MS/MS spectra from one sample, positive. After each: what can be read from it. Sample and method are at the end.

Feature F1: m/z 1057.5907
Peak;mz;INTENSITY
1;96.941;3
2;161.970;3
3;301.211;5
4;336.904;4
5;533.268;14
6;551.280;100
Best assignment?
No annotation. Eluted at 16.7 min.

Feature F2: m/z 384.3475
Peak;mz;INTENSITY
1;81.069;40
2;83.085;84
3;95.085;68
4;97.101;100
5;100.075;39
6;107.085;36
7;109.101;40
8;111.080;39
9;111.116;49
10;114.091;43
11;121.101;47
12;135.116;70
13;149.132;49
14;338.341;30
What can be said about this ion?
C23H46NO3+; most likely C23H45NO3 as [M+H]+. No structure assigned. Class: Fatty Acyls. Eluted at 17.0 min.
Candidates for C23H45NO3 [M+H]+, with the chance of each: 23-amino-23-oxotricosanoic acid, NC(=O)CCCCCCCCCCCCCCCCCCCCCC(=O)O: 13%; none of these: 87%
Annotated peaks: 81.069: C6H9+; 83.085: C6H11+; 95.085: C7H11+; 97.101: C7H13+; 100.075: C5H10NO+; 107.085: C8H11+; 109.101: C8H13+; 111.080: C7H11O+; 111.116: C8H15+; 114.091: C6H12NO+; 121.101: C9H13+; 135.116: C10H15+; 149.132: C11H17+; 338.341: C22H44NO+ loss of CH2O2

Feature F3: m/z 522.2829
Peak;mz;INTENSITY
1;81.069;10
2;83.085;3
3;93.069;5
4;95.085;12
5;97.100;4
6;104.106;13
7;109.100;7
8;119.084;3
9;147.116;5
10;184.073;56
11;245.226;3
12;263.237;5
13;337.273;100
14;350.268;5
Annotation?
C24H45NO9P+; most likely C24H44NO9P as [M+H]+. No structure assigned. Eluted at 17.2 min.
Annotated peaks: 81.069: C6H9+; 93.069: C7H9+; 95.085: C7H11+; 104.106: C5H14NO+; 109.100: C8H13+; 147.116: C11H15+; 184.073: C5H15NO4P+; 263.237: C18H31O+; 337.273: C21H37O3+ loss of C3H8NO6P; 350.268: C21H36NO3+ loss of C3H9O6P

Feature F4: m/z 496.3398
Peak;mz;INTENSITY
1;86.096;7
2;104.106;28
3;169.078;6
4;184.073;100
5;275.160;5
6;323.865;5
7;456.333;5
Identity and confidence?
LPC 16:0, C24H50NO7P, [M+H]+; lysophosphatidylcholine by its class-specific fragments. The spectrum gives chain length, not branching or attachment site. Eluted at 17.2 min.
Annotated peaks: 86.096: C5H12N+; 104.106: C5H14NO+; 184.073: C5H15NO4P+

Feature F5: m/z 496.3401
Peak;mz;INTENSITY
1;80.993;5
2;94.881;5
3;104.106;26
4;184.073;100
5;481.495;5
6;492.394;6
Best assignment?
Level 3: LPC 16:0 | C24H50NO7P | [M+H]+. The spectrum gives chain length, not branching or attachment site. Eluted at 16.9 min.
Annotated peaks: 104.106: C5H14NO+; 184.073: C5H15NO4P+

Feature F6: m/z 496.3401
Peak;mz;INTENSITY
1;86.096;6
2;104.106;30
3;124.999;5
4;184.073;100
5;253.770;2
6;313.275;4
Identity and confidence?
lysophosphatidylcholine; LPC 16:0; C24H50NO7P; [M+H]+. Eluted at 16.6 min.
Annotated peaks: 86.096: C5H12N+; 104.106: C5H14NO+; 124.999: C2H6O4P+; 184.073: C5H15NO4P+

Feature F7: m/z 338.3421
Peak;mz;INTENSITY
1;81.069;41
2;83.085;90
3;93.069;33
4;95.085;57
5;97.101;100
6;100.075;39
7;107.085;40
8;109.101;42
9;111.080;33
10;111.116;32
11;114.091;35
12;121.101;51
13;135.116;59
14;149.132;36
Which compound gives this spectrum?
Ion formula C22H44NO+; adduct and structure open. Class: Fatty Acyls. Eluted at 17.3 min.
Annotated peaks: 81.069: C6H9+; 83.085: C6H11+; 93.069: C7H9+; 95.085: C7H11+; 97.101: C7H13+; 100.075: C5H10NO+; 107.085: C8H11+; 109.101: C8H13+; 111.080: C7H11O+; 111.116: C8H15+; 114.091: C6H12NO+; 121.101: C9H13+; 135.116: C10H15+; 149.132: C11H17+ loss of C11H27NO

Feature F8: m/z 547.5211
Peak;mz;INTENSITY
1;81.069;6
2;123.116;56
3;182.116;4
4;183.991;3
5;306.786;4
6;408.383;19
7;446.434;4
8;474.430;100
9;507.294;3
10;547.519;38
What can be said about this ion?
C35H67N2O2+; most likely C35H66N2O2 as [M+H]+. No structure assigned. Eluted at 16.6 min.
Candidates for C35H66N2O2 [M+H]+, with the chance of each: CCCCCCCCCCCCCCCCCCCCCCC1CC(=O)N(C2CC(C)(C)NC(C)(C)C2)C1=O (in silico): 18%; CCCCCCCCCCCCCCCCC(C)C(C)CC1C(=O)N(C2CC(C)(C)NC(C)(C)C2)C(=O)C1C: 5%; CCCCCCCCCCCCCCCCCCC(C)CC1C(=O)N(C2CC(C)(C)NC(C)(C)C2)C(=O)C1C: 4%; none of these: 73%
Annotated peaks: 81.069: C6H9+; 123.116: C9H15+; 408.383: C26H50NO2+ loss of C9H17N; 474.430: C31H56NO2+ loss of C4H11N; 547.519: precursor

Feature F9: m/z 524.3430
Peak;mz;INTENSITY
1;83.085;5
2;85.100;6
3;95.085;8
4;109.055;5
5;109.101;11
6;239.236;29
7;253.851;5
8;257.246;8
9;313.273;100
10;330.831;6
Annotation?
C25H50NO10+; most likely C25H46O10 as [M+NH4]+. No structure assigned. Class: Fatty Acyls. Eluted at 16.7 min.
Candidates for C25H46O10 [M+NH4]+, with the chance of each: CCCCCCCCCCCCCCCC(=O)OCC(O)COC1OC(C(=O)O)C(O)C(O)C1O (in silico): 15%; CCCCCCCCCCCCCCCC(=O)OCC(CO)OC1OC(C(=O)O)C(O)C(O)C1O (in silico): 5%; none of these: 80%
Annotated peaks: 83.085: C6H11+; 85.100: C6H13+; 95.085: C7H11+; 109.101: C8H13+; 239.236: C16H31O+; 257.246: C16H33O2+; 313.273: C19H37O3+

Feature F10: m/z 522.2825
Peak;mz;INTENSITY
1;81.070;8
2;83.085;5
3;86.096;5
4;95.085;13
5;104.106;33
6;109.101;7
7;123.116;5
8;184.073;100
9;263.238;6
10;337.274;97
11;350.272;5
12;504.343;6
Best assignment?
C24H45NO9P+; most likely C24H44NO9P as [M+H]+. No structure assigned. Class: Glycerophospholipids. Eluted at 17.1 min.
Annotated peaks: 81.070: C6H9+; 83.085: C6H11+; 86.096: C5H12N+; 95.085: C7H11+; 104.106: C5H14NO+; 109.101: C8H13+; 123.116: C9H15+; 184.073: C5H15NO4P+

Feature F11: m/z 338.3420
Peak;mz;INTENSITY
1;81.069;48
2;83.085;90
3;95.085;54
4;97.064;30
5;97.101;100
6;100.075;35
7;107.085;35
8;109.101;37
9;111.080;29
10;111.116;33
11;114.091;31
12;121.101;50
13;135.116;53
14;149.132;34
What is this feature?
Ion formula C22H44NO+; adduct and structure open. Class: Fatty Acyls. Eluted at 17.0 min.
Annotated peaks: 81.069: C6H9+; 83.085: C6H11+; 95.085: C7H11+; 97.064: C6H9O+; 97.101: C7H13+; 100.075: C5H10NO+; 107.085: C8H11+; 109.101: C8H13+; 111.080: C7H11O+; 111.116: C8H15+; 114.091: C6H12NO+; 121.101: C9H13+; 135.116: C10H15+; 149.132: C11H17+ loss of C11H27NO

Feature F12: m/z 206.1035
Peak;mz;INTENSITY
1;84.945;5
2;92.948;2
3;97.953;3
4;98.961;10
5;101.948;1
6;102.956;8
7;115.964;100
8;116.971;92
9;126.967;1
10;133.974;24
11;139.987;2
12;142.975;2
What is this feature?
Unknown. Eluted at 17.3 min.

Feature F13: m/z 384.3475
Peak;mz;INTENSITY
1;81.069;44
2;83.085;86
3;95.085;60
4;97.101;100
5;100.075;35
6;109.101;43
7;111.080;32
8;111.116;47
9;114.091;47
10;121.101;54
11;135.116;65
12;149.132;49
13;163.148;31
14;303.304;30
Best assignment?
C23H46NO3+; most likely C23H45NO3 as [M+H]+. No structure assigned. Eluted at 17.0 min.
Candidates for C23H45NO3 [M+H]+, with the chance of each: 23-amino-23-oxotricosanoic acid, NC(=O)CCCCCCCCCCCCCCCCCCCCCC(=O)O: 13%; none of these: 87%
Annotated peaks: 81.069: C6H9+; 83.085: C6H11+; 95.085: C7H11+; 97.101: C7H13+; 100.075: C5H10NO+; 109.101: C8H13+; 111.080: C7H11O+; 111.116: C8H15+; 114.091: C6H12NO+; 121.101: C9H13+; 135.116: C10H15+; 149.132: C11H17+; 163.148: C12H19+; 303.304: C22H39+ loss of CH7NO3

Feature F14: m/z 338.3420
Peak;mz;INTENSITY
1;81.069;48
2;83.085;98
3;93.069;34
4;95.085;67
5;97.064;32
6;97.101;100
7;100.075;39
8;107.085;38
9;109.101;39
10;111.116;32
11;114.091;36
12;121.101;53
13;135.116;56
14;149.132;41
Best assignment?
Ion formula C22H44NO+; adduct and structure open. Class: Fatty Acyls. May be an in-source fragment. Eluted at 17.2 min.
Annotated peaks: 81.069: C6H9+; 83.085: C6H11+; 93.069: C7H9+; 95.085: C7H11+; 97.064: C6H9O+; 97.101: C7H13+; 100.075: C5H10NO+; 107.085: C8H11+; 109.101: C8H13+; 111.116: C8H15+; 114.091: C6H12NO+; 121.101: C9H13+; 135.116: C10H15+; 149.132: C11H17+ loss of C11H27NO

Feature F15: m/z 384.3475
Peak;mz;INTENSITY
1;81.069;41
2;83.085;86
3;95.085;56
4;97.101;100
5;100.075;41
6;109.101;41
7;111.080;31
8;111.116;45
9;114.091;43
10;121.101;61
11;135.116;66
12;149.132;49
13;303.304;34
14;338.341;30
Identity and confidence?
C23H46NO3+; most likely C23H45NO3 as [M+H]+. No structure assigned. Eluted at 17.2 min.
Candidates for C23H45NO3 [M+H]+, with the chance of each: 23-amino-23-oxotricosanoic acid, NC(=O)CCCCCCCCCCCCCCCCCCCCCC(=O)O: 15%; none of these: 85%
Annotated peaks: 81.069: C6H9+; 83.085: C6H11+; 95.085: C7H11+; 97.101: C7H13+; 100.075: C5H10NO+; 109.101: C8H13+; 111.080: C7H11O+; 111.116: C8H15+; 114.091: C6H12NO+; 121.101: C9H13+; 135.116: C10H15+; 149.132: C11H17+; 303.304: C22H39+ loss of CH7NO3; 338.341: C22H44NO+ loss of CH2O2

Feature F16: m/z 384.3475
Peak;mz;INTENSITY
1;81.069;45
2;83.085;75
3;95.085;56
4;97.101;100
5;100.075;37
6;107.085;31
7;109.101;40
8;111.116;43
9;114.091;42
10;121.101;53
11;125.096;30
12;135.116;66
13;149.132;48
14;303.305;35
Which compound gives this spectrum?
C23H46NO3+; most likely C23H45NO3 as [M+H]+. No structure assigned. Class: Fatty Acyls. Eluted at 17.2 min.
Candidates for C23H45NO3 [M+H]+, with the chance of each: 23-amino-23-oxotricosanoic acid, NC(=O)CCCCCCCCCCCCCCCCCCCCCC(=O)O: 13%; none of these: 87%
Annotated peaks: 81.069: C6H9+; 83.085: C6H11+; 95.085: C7H11+; 97.101: C7H13+; 100.075: C5H10NO+; 107.085: C8H11+; 109.101: C8H13+; 111.116: C8H15+; 114.091: C6H12NO+; 121.101: C9H13+; 125.096: C8H13O+; 135.116: C10H15+; 149.132: C11H17+

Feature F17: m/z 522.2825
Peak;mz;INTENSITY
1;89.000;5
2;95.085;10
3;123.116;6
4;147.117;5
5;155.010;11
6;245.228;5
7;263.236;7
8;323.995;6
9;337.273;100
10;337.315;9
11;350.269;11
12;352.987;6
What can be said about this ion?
Ion formula C24H45NO9P+; adduct and structure open. Class: Glycerophospholipids. Eluted at 17.6 min.
Annotated peaks: 95.085: C7H11+; 123.116: C9H15+; 147.117: C11H15+; 155.010: C3H8O5P+; 263.236: C18H31O+; 337.273: C21H37O3+ loss of C3H8NO6P

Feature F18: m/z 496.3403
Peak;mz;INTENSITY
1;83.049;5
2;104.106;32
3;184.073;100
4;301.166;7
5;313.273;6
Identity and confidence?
Fragments are those of a lysophosphatidylcholine. Mass fits LPC 16:0, C24H50NO7P, as [M+H]+. The spectrum gives chain length, not branching or attachment site. Eluted at 17.1 min.
Annotated peaks: 83.049: C5H7O+; 104.106: C5H14NO+; 184.073: C5H15NO4P+; 313.273: C19H37O3+ loss of C5H14NO4P

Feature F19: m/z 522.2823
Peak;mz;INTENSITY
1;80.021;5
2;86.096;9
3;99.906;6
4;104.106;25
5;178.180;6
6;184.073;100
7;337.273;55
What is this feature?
C24H45NO9P+; most likely C24H44NO9P as [M+H]+. No structure assigned. Class: Glycerophospholipids. Eluted at 16.8 min.
Annotated peaks: 86.096: C5H12N+; 104.106: C5H14NO+; 184.073: C5H15NO4P+; 337.273: C21H37O3+ loss of C3H8NO6P

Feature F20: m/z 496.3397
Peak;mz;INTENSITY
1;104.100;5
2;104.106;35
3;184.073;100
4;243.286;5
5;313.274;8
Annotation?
lysophosphatidylcholine; LPC 16:0; C24H50NO7P; [M+H]+. The spectrum gives chain length, not branching or attachment site. Eluted at 16.8 min.
Annotated peaks: 104.106: C5H14NO+; 184.073: C5H15NO4P+

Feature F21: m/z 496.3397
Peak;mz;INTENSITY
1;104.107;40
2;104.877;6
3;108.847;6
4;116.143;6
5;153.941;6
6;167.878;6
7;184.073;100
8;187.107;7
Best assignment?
Level 3: LPC 16:0 | C24H50NO7P | [M+H]+. The spectrum gives chain length, not branching or attachment site. Eluted at 17.1 min.
Annotated peaks: 104.107: C5H14NO+; 116.143: C7H18N+; 184.073: C5H15NO4P+

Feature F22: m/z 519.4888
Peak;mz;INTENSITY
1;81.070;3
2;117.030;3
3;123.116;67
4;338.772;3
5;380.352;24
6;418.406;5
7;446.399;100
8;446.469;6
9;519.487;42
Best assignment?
Best ion formula, uncertain: C33H63N2O2+. Eluted at 16.7 min.
Annotated peaks: 123.116: C9H15+; 380.352: C24H46NO2+ loss of C9H17N; 446.399: C29H52NO2+ loss of C4H11N; 446.469: C31H60N+ loss of C2H3NO2; 519.487: precursor

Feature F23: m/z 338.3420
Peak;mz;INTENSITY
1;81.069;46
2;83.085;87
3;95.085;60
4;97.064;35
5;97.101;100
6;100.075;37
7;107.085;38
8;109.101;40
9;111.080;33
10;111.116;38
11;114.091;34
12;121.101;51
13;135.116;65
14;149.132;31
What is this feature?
Ion formula C22H44NO+; adduct and structure open. Class: Fatty Acyls. Eluted at 17.1 min.
Annotated peaks: 81.069: C6H9+; 83.085: C6H11+; 95.085: C7H11+; 97.064: C6H9O+; 97.101: C7H13+; 100.075: C5H10NO+; 107.085: C8H11+; 109.101: C8H13+; 111.080: C7H11O+; 111.116: C8H15+; 114.091: C6H12NO+; 121.101: C9H13+; 135.116: C10H15+; 149.132: C11H17+ loss of C11H27NO

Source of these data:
Instrument: Orbitrap Fusion
Method: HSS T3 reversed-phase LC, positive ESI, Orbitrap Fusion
Run type: pooled QC
Project: Sorghum Root Metabolomics
Tags: Sorghum, root, plant
Accession: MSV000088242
